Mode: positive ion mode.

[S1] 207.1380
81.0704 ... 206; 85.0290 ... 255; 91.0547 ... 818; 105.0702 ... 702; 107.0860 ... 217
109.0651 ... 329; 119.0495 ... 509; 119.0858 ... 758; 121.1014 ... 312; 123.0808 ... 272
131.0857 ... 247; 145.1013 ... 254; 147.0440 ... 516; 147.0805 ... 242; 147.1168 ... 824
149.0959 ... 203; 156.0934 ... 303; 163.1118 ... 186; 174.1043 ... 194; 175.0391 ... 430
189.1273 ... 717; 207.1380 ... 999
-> Ion C13H19O2+, likely [M+H]+ of C13H18O2; structure open. CE 27.5.
Candidates for C13H18O2 [M+H]+, with the chance of each: CC1=CCC2(O1)C(C)=CC(=O)CC2(C)C, p=0.05; 4-Oxo-b-ionone, CC(=O)C=CC1=C(C)C(=O)CCC1(C)C, p=0.05; 3,5,5-trimethyl-4-[(E)-3-oxobut-1-enyl]cyclohex-2-en-1-one, CC(=O)C=CC1C(C)=CC(=O)CC1(C)C, p=0.05; C=C1C=CCC(C)(C)C1(O)C=CC(C)=O, p=0.03; none of these, p=0.82

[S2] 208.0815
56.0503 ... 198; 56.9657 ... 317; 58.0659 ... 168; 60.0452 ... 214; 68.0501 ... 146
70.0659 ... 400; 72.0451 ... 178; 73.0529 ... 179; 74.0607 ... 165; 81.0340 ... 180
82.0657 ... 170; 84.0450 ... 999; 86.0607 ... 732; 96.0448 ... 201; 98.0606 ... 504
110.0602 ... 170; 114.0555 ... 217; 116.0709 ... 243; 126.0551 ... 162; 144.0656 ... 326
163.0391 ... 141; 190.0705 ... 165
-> Ion C7H14NO6+, likely [M+H]+ of C7H13NO6; structure open. CE 27.5.
Candidates for C7H13NO6 [M+H]+, with the chance of each: CNC1C(C(=O)O)OC(O)C(O)C1O (in silico), p=0.14; none of these, p=0.86

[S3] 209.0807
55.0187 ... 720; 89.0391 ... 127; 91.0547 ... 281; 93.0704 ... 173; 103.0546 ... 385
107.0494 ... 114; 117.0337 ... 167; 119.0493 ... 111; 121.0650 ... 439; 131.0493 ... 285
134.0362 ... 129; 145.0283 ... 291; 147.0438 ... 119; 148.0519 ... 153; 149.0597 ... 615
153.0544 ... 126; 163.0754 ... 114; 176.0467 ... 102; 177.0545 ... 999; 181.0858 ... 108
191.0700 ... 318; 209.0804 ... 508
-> [M+H]+, C11H12O4, COc1cc(C=CC=O)cc(OC)c1O, Sinapaldehyde [level 2]. Compound class: Benzenoids > Phenols. CE 27.5.

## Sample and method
Source given for the study: Hemerocallis fulva
MS platform: Q Exactive
Project: Reference metabolome of Hemerocallis fulva, several tissues, redundant spectra removed
